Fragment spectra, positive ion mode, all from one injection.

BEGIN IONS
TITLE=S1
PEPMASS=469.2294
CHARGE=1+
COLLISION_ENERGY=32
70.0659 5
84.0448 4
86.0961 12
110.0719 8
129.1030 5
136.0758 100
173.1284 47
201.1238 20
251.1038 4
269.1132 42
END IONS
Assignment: C21H33N4O8+; most likely C21H32N4O8 as [M+H]+. No structure assigned. Likely class: Polypeptides. Retention time: 5.1 min.
Peak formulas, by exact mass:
  269.1132 C12H17N2O5+
  251.1038 C12H15N2O4+
  201.1238 C9H17N2O3+
  173.1284 C8H17N2O2+
  136.0758 C8H10NO+
  129.1030 C6H13N2O+
  110.0719 C5H8N3+
  86.0961 C5H12N+
  84.0448 C4H6NO+
  70.0659 C4H8N+

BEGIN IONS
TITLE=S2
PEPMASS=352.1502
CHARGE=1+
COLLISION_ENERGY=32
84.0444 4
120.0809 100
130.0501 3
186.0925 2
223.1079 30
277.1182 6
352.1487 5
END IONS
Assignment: Composition C16H22N3O6+; not identified further. Likely class: Carboxylic acids and derivatives. Retention time: 5.2 min.
Peak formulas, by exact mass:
  352.1487 precursor
  277.1182 C14H17N2O4+ (C2H5NO2 lost)
  223.1079 C11H15N2O3+ (C5H7NO3 lost)
  120.0809 C8H10N+

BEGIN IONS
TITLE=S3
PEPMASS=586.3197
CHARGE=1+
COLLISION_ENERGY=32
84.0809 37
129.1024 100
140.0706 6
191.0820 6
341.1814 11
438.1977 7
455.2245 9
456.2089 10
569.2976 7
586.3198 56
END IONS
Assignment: C25H44N7O9+; most likely C25H43N7O9 as [M+H]+. No structure assigned. Retention time: 5.2 min.
Peak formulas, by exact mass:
  586.3198 precursor
  456.2089 C19H30N5O8+ (C6H14N2O lost)
  455.2245 C19H31N6O7+ (C6H13NO2 lost)
  438.1977 C19H28N5O7+ (C6H16N2O2 lost)
  191.0820 C10H11N2O2+
  140.0706 C7H10NO2+
  129.1024 C6H13N2O+
  84.0809 C5H10N+

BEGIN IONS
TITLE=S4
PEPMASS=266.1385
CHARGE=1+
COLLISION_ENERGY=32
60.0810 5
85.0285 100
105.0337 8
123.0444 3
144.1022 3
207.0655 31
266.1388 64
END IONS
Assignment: C14H20NO4, seen as [M]+. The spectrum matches Benzoyl-carnitine, C[N+](C)(C)CC(CC(=O)O)OC(=O)c1ccccc1 (MSI level 2). Belongs to Benzenoids > Benzene and substituted derivatives. Retention time: 5.2 min.
Peak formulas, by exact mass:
  266.1388 precursor
  207.0655 C11H11O4+ (C3H9N lost)
  144.1022 C7H14NO2+ (C7H6O2 lost)
  123.0444 C7H7O2+ (C7H13NO2 lost)
  105.0337 C7H5O+ benzoyl
  85.0285 C4H5O2+ acylcarnitine marker
  60.0810 C3H10N+ protonated trimethylamine

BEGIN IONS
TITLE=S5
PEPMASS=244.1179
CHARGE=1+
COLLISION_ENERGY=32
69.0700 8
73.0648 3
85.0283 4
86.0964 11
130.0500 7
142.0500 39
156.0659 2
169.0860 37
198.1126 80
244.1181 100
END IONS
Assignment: Composition C11H18NO5+; not identified further. Likely class: Carboxylic acids and derivatives. Retention time: 5.2 min.
Peak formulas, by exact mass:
  244.1181 precursor
  198.1126 C10H16NO3+ (CH2O2 lost)
  169.0860 C9H13O3+ (C2H5NO2 lost)
  142.0500 C6H8NO3+ (C5H10O2 lost)
  130.0500 C5H8NO3+ (C6H10O2 lost)
  86.0964 C5H12N+ (C6H6O5 lost)
  85.0283 C4H5O2+ (C7H13NO3 lost)
  69.0700 C5H9+ (C6H9NO5 lost)

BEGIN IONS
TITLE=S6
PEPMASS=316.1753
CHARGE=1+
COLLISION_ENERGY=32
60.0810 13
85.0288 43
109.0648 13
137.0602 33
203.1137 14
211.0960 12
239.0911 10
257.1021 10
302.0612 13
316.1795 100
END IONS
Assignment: Lipid: CAR 8:2;O2 (C15H25NO6, [M+H]+). Retention time: 5.3 min.
Peak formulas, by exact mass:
  257.1021 C12H17O6+ (C3H9N lost)
  239.0911 C12H15O5+ (C3H11NO lost)
  211.0960 C11H15O4+ (C4H11NO2 lost)
  137.0602 C8H9O2+ (C7H17NO4 lost)
  109.0648 C7H9O+
  85.0288 C4H5O2+
  60.0810 C3H10N+

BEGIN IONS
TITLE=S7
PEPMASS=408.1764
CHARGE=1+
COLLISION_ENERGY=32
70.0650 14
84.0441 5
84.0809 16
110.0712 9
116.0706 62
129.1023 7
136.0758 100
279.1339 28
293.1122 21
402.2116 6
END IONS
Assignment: C19H26N3O7+; most likely C19H25N3O7 as [M+H]+. No structure assigned. Likely class: Carboxylic acids and derivatives. Retention time: 5.3 min.
Peak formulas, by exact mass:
  279.1339 C14H19N2O4+ (C5H7NO3 lost)
  136.0758 C8H10NO+
  129.1023 C6H13N2O+
  116.0706 C5H10NO2+
  110.0712 C5H8N3+
  84.0809 C5H10N+
  84.0441 C4H6NO+
  70.0650 C4H8N+
Structure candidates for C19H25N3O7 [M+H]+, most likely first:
  NC(CCC(=O)NC(Cc1ccc(O)cc1)C(=O)N1CCCC1C(=O)O)C(=O)O (in silico), p=0.13
  Tyr-Glu-Pro, NC(Cc1ccc(O)cc1)C(=O)NC(CCC(=O)O)C(=O)N1CCCC1C(=O)O, p=0.04
  other, p=0.83

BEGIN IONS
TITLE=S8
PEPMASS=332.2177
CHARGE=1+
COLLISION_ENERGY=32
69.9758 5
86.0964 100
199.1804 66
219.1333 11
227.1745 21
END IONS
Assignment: C15H30N3O5+; most likely C15H29N3O5 as [M+H]+. No structure assigned. Likely class: Polypeptides. Retention time: 5.3 min.
Peak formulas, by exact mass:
  219.1333 C9H19N2O4+ (C6H11NO lost)
  199.1804 C11H23N2O+ (C4H7NO4 lost)
  86.0964 C5H12N+

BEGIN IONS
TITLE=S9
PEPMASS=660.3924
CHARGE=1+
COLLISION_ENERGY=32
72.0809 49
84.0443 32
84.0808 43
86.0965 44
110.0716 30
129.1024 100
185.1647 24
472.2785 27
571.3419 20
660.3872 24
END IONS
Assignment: C29H54N7O10+; most likely C29H53N7O10 as [M+H]+. No structure assigned. Likely class: Carboxylic acids and derivatives. Retention time: 5.4 min.
Peak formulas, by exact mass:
  660.3872 precursor
  185.1647 C10H21N2O+
  129.1024 C6H13N2O+
  110.0716 C5H8N3+
  86.0965 C5H12N+
  84.0808 C5H10N+
  84.0443 C4H6NO+
  72.0809 C4H10N+

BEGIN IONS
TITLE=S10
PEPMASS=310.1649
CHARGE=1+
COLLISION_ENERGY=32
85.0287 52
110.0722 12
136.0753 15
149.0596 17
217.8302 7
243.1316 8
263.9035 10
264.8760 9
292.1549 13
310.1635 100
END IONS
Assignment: Level 4: C16H24NO5+. Retention time: 5.4 min.
Peak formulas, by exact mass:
  310.1635 precursor
  292.1549 C16H22NO4+ (H2O lost)
  149.0596 C9H9O2+ (C7H15NO3 lost)
  136.0753 C8H10NO+ (C8H14O4 lost)
  85.0287 C4H5O2+

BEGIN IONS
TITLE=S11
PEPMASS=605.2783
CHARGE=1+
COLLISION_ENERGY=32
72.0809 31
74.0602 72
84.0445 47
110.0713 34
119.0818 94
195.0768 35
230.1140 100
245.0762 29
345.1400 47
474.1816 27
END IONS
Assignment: C24H41N6O12+; most likely C24H40N6O12 as [M+H]+. No structure assigned. Likely class: Carboxylic acids and derivatives. Retention time: 5.4 min.
Peak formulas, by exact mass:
  474.1816 C18H28N5O10+ (C6H13NO2 lost)
  245.0762 C9H13N2O6+
  230.1140 C9H16N3O4+
  195.0768 C9H11N2O3+
  119.0818 C4H11N2O2+
  110.0713 C5H8N3+
  84.0445 C4H6NO+
  74.0602 C3H8NO+
  72.0809 C4H10N+

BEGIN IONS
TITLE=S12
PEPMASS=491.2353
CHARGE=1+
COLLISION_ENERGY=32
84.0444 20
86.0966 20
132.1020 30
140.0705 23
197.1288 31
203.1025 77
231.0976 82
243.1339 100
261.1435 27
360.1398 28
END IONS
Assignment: C20H35N4O10+; most likely C20H34N4O10 as [M+H]+. No structure assigned. Likely class: Polypeptides. Retention time: 5.4 min.
Peak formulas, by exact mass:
  360.1398 C14H22N3O8+ (C6H13NO2 lost)
  243.1339 C11H19N2O4+
  231.0976 C9H15N2O5+
  203.1025 C8H15N2O4+
  197.1288 C10H17N2O2+
  140.0705 C7H10NO2+
  132.1020 C6H14NO2+
  86.0966 C5H12N+
  84.0444 C4H6NO+
Structure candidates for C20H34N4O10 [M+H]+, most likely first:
  CC(C)CC(NC(=O)C(CCC(=O)O)NC(=O)C(CCC(=O)O)NC(=O)C(N)C(C)O)C(=O)O (in silico), p=0.09
  CCC(C)C(NC(=O)C(CCC(=O)O)NC(=O)C(CCC(=O)O)NC(=O)C(N)C(C)O)C(=O)O (in silico), p=0.03
  other, p=0.88

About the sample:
Source: Homo sapiens
Acquired on: Thermo Q Exactive HF-X Orbitrap
Birth outcome: Not-live birth
Clinical group: normal semen quality
Material: seminal plasma
Sample: seminal quality: NSQ; chromatography: Reversed phase; Acquity UPLC HSS T3 C18 (100 x 2.1mm, 1.8um)
Study: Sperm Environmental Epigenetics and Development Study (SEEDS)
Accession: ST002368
